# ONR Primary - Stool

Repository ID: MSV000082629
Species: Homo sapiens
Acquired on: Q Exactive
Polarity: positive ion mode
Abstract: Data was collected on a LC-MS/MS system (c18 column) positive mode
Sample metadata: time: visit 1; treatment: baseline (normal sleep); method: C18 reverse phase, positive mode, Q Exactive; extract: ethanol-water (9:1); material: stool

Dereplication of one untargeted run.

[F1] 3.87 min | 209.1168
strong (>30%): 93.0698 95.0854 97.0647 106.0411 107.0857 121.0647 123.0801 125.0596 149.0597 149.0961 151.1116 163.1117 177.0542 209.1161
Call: The ion is C12H17O3+. (p = 0.99).
Peak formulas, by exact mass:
  93.0698 = C7H9+
  95.0854 = C7H11+
  97.0647 = C6H9O+
  106.0411 = C7H6O+•
  107.0857 = C8H11+
  121.0647 = C8H9O+ (loss of C4H8O2)
  123.0801 = C8H11O+ (loss of C4H6O2)
  125.0596 = C7H9O2+ (loss of C5H8O)
  149.0597 = C9H9O2+ (loss of C3H8O)
  149.0961 = C10H13O+ (loss of C2H4O2)
  151.1116 = C10H15O+ (loss of C2H2O2)
  163.1117 = C11H15O+ (loss of CH2O2)
  209.1161 = C12H17O3+ (precursor)

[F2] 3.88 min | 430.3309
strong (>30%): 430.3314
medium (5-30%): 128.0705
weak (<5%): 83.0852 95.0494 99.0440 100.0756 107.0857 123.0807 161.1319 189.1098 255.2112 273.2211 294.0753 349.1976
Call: C27H44NO3+; most likely C27H43NO3 as [M+H]+. No structure assigned. Class: Steroids and steroid derivatives. (p = 0.70).
Possible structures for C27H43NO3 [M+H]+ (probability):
  CC1CNC2C(C)C3CCC4C5CCC6CC(O)CCC6(C)C5CC4(C)C3OC23OC13 (0.06)
  CC1C2NCC(CO)C=C2OC2CC3C4CCC5CC(O)CCC5(C)C4CCC3(C)C21 (in silico) (0.05)
  CC(C1=NCC(CO)CC1=O)C1CCC2C3CCC4CC(O)CCC4(C)C3CCC12C (in silico) (0.03)
  CC(C1CCC(C(=O)O)CN1)C1CCC2C3CC=C4CC(O)CCC4(C)C3CCC12C (in silico) (0.03)
  something else (0.83)
Peak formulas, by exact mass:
  83.0852 = C6H11+
  95.0494 = C6H7O+
  99.0440 = C5H7O2+
  100.0756 = C5H10NO+
  107.0857 = C8H11+
  123.0807 = C8H11O+
  128.0705 = C6H10NO2+
  161.1319 = C12H17+
  255.2112 = C19H27+
  273.2211 = C19H29O+
  430.3314 = C27H44NO3+ (precursor)

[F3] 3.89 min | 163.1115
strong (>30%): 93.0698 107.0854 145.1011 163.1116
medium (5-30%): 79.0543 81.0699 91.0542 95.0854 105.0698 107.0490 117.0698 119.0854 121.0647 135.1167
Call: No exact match. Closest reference: Dihydrojasmonic Acid, CCCCCC1C(=O)CCC1CC(=O)O ([M+H-2H2O]+ 177.1274), shifted by -14.0157 (-CH2). Ion formula C11H15O+. Treat the relationship as a lead only. Possibly an in-source product of F1.
Peak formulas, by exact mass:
  79.0543 = C6H7+ (loss of C5H8O)
  81.0699 = C6H9+ (loss of C5H6O)
  91.0542 = C7H7+ (loss of C4H8O)
  93.0698 = C7H9+ (loss of C4H6O)
  95.0854 = C7H11+ (loss of C4H4O)
  105.0698 = C8H9+ (loss of C3H6O)
  107.0490 = C7H7O+ (loss of C4H8)
  107.0854 = C8H11+ (loss of C3H4O)
  117.0698 = C9H9+ (loss of C2H6O)
  119.0854 = C9H11+ (loss of C2H4O)
  121.0647 = C8H9O+ (loss of C3H6)
  135.1167 = C10H15+ (loss of CO)
  145.1011 = C11H13+ (loss of H2O)
  163.1116 = C11H15O+ (precursor)

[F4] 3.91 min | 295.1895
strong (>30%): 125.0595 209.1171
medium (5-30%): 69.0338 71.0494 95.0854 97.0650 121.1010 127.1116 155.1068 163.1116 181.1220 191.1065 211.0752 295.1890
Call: The ion is C17H27O4+. (p = 0.99).
Peak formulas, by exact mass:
  69.0338 = C4H5O+
  71.0494 = C4H7O+
  95.0854 = C7H11+
  97.0650 = C6H9O+
  121.1010 = C9H13+
  125.0595 = C7H9O2+
  127.1116 = C8H15O+
  155.1068 = C9H15O2+
  163.1116 = C11H15O+
  181.1220 = C11H17O2+
  191.1065 = C12H15O2+
  209.1171 = C12H17O3+ (loss of C5H10O)
  295.1890 = C17H27O4+ (precursor)

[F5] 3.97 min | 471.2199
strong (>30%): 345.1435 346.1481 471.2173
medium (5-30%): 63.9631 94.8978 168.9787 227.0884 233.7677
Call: No annotation.

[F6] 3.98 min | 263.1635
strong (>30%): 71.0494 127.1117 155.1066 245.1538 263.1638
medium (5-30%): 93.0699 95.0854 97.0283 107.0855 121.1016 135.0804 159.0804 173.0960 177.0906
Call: The ion is C16H23O3+. (p = 1.00).
Peak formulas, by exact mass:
  71.0494 = C4H7O+
  93.0699 = C7H9+
  95.0854 = C7H11+
  97.0283 = C5H5O2+
  107.0855 = C8H11+
  121.1016 = C9H13+
  127.1117 = C8H15O+
  135.0804 = C9H11O+
  155.1066 = C9H15O2+
  159.0804 = C11H11O+
  173.0960 = C12H13O+ (loss of C4H10O2)
  177.0906 = C11H13O2+ (loss of C5H10O)
  245.1538 = C16H21O2+ (loss of H2O)
  263.1638 = C16H23O3+ (precursor)

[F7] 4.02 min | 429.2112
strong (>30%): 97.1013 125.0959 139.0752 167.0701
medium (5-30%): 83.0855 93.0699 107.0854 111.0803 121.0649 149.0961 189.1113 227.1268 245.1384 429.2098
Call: The ion is C21H33O9+. (p = 0.95).
Peak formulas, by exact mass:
  83.0855 = C6H11+
  93.0699 = C7H9+
  97.1013 = C7H13+
  107.0854 = C8H11+
  111.0803 = C7H11O+
  121.0649 = C8H9O+
  125.0959 = C8H13O+
  139.0752 = C8H11O2+
  149.0961 = C10H13O+
  167.0701 = C9H11O3+
  189.1113 = C9H17O4+
  227.1268 = C12H19O4+
  245.1384 = C12H21O5+
  429.2098 = C21H33O9+ (precursor)

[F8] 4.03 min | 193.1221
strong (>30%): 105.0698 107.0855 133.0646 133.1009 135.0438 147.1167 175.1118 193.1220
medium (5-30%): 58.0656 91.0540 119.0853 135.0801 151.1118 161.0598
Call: The ion is C12H17O2+. (p = 1.00).
Peak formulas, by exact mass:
  91.0540 = C7H7+
  105.0698 = C8H9+ (loss of C4H8O2)
  107.0855 = C8H11+ (loss of C4H6O2)
  119.0853 = C9H11+ (loss of C3H6O2)
  133.0646 = C9H9O+ (loss of C3H8O)
  133.1009 = C10H13+ (loss of C2H4O2)
  135.0438 = C8H7O2+ (loss of C4H10)
  135.0801 = C9H11O+ (loss of C3H6O)
  147.1167 = C11H15+ (loss of CH2O2)
  151.1118 = C10H15O+ (loss of C2H2O)
  175.1118 = C12H15O+ (loss of H2O)
  193.1220 = C12H17O2+ (precursor)

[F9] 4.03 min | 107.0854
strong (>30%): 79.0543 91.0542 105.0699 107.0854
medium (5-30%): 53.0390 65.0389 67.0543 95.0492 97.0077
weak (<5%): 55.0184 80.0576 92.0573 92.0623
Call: The ion is C8H11+. (p = 1.00).
Peak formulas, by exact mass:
  53.0390 = C4H5+ (loss of C4H6)
  65.0389 = C5H5+ (loss of C3H6)
  67.0543 = C5H7+ (loss of C3H4)
  79.0543 = C6H7+ (loss of C2H4)
  91.0542 = C7H7+ (loss of CH4)
  107.0854 = C8H11+ (precursor)

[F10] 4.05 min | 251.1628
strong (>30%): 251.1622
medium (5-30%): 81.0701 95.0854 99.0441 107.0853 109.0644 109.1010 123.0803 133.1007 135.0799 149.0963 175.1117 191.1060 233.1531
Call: No annotation.

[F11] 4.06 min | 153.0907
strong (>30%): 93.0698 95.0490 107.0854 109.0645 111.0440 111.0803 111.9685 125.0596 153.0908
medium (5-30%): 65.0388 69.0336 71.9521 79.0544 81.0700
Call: The ion is C9H13O2+. (p = 1.00).
Peak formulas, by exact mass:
  65.0388 = C5H5+ (loss of C4H8O2)
  69.0336 = C4H5O+ (loss of C5H8O)
  79.0544 = C6H7+ (loss of C3H6O2)
  81.0700 = C6H9+ (loss of C3H4O2)
  93.0698 = C7H9+ (loss of C2H4O2)
  95.0490 = C6H7O+ (loss of C3H6O)
  107.0854 = C8H11+ (loss of CH2O2)
  109.0645 = C7H9O+ (loss of C2H4O)
  111.0440 = C6H7O2+ (loss of C3H6)
  111.0803 = C7H11O+ (loss of C2H2O)
  125.0596 = C7H9O2+ (loss of C2H4)
  153.0908 = C9H13O2+ (precursor)

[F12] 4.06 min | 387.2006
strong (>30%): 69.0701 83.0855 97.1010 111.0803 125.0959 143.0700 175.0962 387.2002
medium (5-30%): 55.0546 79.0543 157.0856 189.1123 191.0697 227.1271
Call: The ion is C19H31O8+. (p = 0.96).
Peak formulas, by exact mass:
  55.0546 = C4H7+
  69.0701 = C5H9+
  79.0543 = C6H7+
  83.0855 = C6H11+
  97.1010 = C7H13+
  111.0803 = C7H11O+
  125.0959 = C8H13O+
  143.0700 = C7H11O3+
  157.0856 = C8H13O3+
  175.0962 = C8H15O4+
  189.1123 = C9H17O4+
  191.0697 = C11H11O3+
  227.1271 = C12H19O4+
  387.2002 = C19H31O8+ (precursor)
